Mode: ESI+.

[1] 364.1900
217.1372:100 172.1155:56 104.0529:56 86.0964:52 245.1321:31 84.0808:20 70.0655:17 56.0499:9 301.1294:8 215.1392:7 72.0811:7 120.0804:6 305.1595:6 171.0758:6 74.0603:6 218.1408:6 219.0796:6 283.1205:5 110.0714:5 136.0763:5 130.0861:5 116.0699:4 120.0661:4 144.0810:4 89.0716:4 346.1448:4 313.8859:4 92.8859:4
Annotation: Ion C15H30N3O5S+, likely [M+H]+ of C15H29N3O5S; structure open. Confidence 0.97. Retention time: 1.2 min.

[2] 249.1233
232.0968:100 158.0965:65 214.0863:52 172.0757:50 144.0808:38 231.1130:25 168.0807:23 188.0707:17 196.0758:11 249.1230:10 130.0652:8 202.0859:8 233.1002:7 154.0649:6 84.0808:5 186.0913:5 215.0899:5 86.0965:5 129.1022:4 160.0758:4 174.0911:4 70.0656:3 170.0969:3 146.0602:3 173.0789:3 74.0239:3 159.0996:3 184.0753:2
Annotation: Ion C13H17N2O3+, likely [M+H]+ of C13H16N2O3; structure open. Confidence 0.80. Retention time: 1.1 min.
Structure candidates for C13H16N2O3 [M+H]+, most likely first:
2-amino-3-[2-(2-hydroxyethyl)-1H-indol-3-yl]propanoic acid, NC(Cc1c(CCO)[nH]c2ccccc12)C(=O)O: 0.19
NC(CC12OCCC1Nc1ccccc12)C(=O)O: 0.03
NC(CC12CCOC1Nc1ccccc12)C(=O)O: 0.03
not listed: 0.75

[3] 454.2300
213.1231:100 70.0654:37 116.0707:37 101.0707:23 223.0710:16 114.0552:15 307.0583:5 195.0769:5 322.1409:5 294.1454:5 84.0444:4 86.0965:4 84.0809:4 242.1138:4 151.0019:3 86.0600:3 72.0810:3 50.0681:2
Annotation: Ion C20H32N5O7+, likely [M+H]+ of C20H31N5O7; structure open. Class: Polypeptides. Confidence 0.95. Retention time: 1.3 min.
Structure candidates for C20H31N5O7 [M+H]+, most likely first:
CC(=O)NC(C)C(=O)NC(CCC(N)=O)C(=O)N1CCCC1C(=O)N1CCCC1C(=O)O (in silico): 0.22
not listed: 0.78

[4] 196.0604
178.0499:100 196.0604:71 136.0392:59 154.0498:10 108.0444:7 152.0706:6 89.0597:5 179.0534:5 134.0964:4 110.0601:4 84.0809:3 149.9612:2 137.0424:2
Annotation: Putatively N-Acetyl Mesalazine (C9H9NO4, [M+H]+): CC(=O)Nc1ccc(O)c(C(=O)O)c1. Belongs to Benzenoids / Benzene and substituted derivatives. Retention time: 1.3 min.

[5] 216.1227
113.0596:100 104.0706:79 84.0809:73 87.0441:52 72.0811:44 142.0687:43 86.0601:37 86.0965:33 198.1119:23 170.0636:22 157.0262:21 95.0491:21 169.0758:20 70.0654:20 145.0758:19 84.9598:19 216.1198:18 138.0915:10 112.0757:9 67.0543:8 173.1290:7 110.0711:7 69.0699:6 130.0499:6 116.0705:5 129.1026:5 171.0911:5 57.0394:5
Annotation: Ion C10H18NO4+, likely [M+H]+ of C10H17NO4; structure open. Confidence 0.93. Retention time: 1.3 min.
Structure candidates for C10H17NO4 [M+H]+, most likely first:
Fuscoatramide, CC(=CC(=O)NCCCC(=O)O)CCO: 0.24
CC(=O)CCCC(=O)NCCCC(=O)O (in silico): 0.04
not listed: 0.72

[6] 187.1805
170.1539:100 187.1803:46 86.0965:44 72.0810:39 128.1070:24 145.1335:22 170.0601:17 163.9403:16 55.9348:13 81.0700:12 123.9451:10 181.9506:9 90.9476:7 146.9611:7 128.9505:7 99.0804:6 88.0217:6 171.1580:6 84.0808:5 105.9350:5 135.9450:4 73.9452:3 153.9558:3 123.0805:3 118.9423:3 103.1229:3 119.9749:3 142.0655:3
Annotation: Ion C10H23N2O+, likely [M+H]+ of C10H22N2O; structure open. Confidence 0.95. Retention time: 1.4 min.

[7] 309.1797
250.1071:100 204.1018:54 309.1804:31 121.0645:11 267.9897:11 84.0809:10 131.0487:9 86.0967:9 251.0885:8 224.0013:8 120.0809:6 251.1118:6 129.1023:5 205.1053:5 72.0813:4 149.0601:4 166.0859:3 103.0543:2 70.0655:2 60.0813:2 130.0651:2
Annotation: Ion C16H25N2O4+, likely [M]+ of C16H25N2O4; structure open. Confidence 0.92. Retention time: 1.4 min.
Structure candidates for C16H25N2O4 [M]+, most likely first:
C[N+](C)(C)CC(O)CC(=O)NC(Cc1ccccc1)C(=O)O (in silico): 0.21
not listed: 0.79

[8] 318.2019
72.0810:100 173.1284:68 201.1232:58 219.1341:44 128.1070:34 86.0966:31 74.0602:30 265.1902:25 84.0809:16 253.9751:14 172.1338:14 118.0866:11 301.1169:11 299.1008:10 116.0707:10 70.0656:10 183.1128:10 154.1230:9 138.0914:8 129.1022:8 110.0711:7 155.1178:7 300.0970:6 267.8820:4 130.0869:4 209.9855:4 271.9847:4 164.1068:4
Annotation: Ion C14H28N3O5+, likely [M+H]+ of C14H27N3O5; structure open. Confidence 0.98. Retention time: 1.1 min.
Structure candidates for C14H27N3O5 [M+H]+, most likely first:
Val-Thr-Val, CC(C)C(N)C(=O)NC(C(=O)NC(C(=O)O)C(C)C)C(C)O: 0.49
not listed: 0.51

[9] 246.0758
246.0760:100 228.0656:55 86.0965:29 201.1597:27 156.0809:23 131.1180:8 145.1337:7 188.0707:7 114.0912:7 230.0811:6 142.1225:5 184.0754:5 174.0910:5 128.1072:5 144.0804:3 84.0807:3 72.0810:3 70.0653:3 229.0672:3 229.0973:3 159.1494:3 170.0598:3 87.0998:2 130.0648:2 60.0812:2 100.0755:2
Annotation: The ion is C13H12NO4+. Confidence 0.92. Retention time: 1.3 min.

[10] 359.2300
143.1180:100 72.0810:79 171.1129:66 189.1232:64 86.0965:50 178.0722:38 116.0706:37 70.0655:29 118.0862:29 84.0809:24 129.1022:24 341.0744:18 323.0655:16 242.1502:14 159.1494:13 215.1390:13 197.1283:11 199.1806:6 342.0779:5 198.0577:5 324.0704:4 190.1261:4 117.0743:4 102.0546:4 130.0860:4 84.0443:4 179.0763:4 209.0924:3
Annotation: Ion C16H31N4O5+, likely [M+H]+ of C16H30N4O5; structure open. Confidence 0.95. Retention time: 1.2 min.

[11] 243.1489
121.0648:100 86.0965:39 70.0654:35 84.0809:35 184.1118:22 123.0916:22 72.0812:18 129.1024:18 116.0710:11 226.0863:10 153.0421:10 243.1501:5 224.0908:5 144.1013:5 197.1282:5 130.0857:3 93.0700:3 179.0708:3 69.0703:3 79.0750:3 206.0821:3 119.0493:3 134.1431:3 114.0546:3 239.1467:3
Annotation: The ion is C15H19N2O+. Confidence 0.98. Retention time: 1.1 min.

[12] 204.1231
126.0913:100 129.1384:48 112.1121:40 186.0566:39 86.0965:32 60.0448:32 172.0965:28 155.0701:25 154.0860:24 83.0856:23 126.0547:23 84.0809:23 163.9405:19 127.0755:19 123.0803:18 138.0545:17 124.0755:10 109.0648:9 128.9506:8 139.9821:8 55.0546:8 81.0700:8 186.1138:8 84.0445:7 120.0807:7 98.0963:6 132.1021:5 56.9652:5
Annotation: The ion is C9H18NO4+. Confidence 0.98. Retention time: 1.4 min.

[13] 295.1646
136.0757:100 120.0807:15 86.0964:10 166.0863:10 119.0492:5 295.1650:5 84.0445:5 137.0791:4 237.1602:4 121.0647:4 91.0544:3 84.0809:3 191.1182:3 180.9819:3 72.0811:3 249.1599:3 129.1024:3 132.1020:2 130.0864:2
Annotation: Level 2: H-Tyr-Leu-OH | C15H22N2O4 | [M+H]+ | CC(C)CC(NC(=O)C(N)Cc1ccc(O)cc1)C(=O)O Isomers are not excluded. Retention time: 1.3 min.

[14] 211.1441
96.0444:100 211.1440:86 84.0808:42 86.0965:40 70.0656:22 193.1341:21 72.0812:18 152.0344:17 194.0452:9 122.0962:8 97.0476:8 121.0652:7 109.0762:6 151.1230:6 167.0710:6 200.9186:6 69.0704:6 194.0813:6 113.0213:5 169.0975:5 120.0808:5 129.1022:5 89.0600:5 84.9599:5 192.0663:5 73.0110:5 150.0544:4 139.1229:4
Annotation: The ion is C11H19N2O2+. Confidence 1.00. Retention time: 1.1 min.
Structure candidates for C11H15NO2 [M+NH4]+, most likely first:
3,4-Methylenedioxy-N-methylamphetamine (MDMA), CNC(C)Cc1ccc2c(c1)OCO2: 0.15
not listed: 0.85

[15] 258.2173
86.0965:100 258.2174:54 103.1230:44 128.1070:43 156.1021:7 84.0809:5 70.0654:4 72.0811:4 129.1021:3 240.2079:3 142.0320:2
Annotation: Ion C13H28N3O2+, likely [M+H]+ of C13H27N3O2; structure open. Class: Carboxylic acids and derivatives. Confidence 0.98. Retention time: 1.1 min.
Structure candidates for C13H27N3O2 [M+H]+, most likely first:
CC(=O)NC(CC(C)C)C(=O)NCCCCCN (in silico): 0.10
CCC(C)C(NC(C)=O)C(=O)NCCCCCN (in silico): 0.08
not listed: 0.82

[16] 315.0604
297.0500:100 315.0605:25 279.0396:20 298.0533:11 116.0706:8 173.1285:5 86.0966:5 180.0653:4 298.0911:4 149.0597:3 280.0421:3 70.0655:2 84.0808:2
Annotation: Ion C15H11N2O6+, likely [M+H]+ of C15H10N2O6; structure open. Confidence 0.93. Retention time: 1.3 min.

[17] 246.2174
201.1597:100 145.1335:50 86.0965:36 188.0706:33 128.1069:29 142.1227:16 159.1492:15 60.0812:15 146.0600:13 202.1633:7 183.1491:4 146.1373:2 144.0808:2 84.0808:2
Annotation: The ion is C12H28N3O2+. Class: Carboxylic acids and derivatives. Confidence 1.00. Retention time: 1.2 min.

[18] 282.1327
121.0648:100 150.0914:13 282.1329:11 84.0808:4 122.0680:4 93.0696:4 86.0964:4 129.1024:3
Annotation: The ion is C14H20NO5+. Confidence 1.00. Retention time: 1.3 min.

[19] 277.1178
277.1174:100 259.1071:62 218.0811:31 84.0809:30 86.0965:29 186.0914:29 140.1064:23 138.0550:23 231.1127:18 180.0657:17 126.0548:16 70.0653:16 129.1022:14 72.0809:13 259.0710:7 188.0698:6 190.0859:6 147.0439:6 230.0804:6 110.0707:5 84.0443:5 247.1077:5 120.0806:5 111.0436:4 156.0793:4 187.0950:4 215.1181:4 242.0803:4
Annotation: The ion is C14H17N2O4+. Confidence 0.98. Retention time: 1.3 min.

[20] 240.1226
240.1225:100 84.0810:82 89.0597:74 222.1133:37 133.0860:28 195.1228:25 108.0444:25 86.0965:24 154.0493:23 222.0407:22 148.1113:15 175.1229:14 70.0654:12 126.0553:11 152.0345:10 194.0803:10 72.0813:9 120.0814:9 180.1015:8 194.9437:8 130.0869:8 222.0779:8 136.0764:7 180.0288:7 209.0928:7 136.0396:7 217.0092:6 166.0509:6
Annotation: Ion formula probably C12H18NO4+. Confidence 0.80. Retention time: 1.2 min.

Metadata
Organism: Homo sapiens
Acquired on: Q Exactive
Preparation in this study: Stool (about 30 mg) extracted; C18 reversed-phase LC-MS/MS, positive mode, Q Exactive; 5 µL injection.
Clinical group: inflammatory bowel disease
Material: feces
Method: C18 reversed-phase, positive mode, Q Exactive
Dataset: SEED - Hyperbaric
Repository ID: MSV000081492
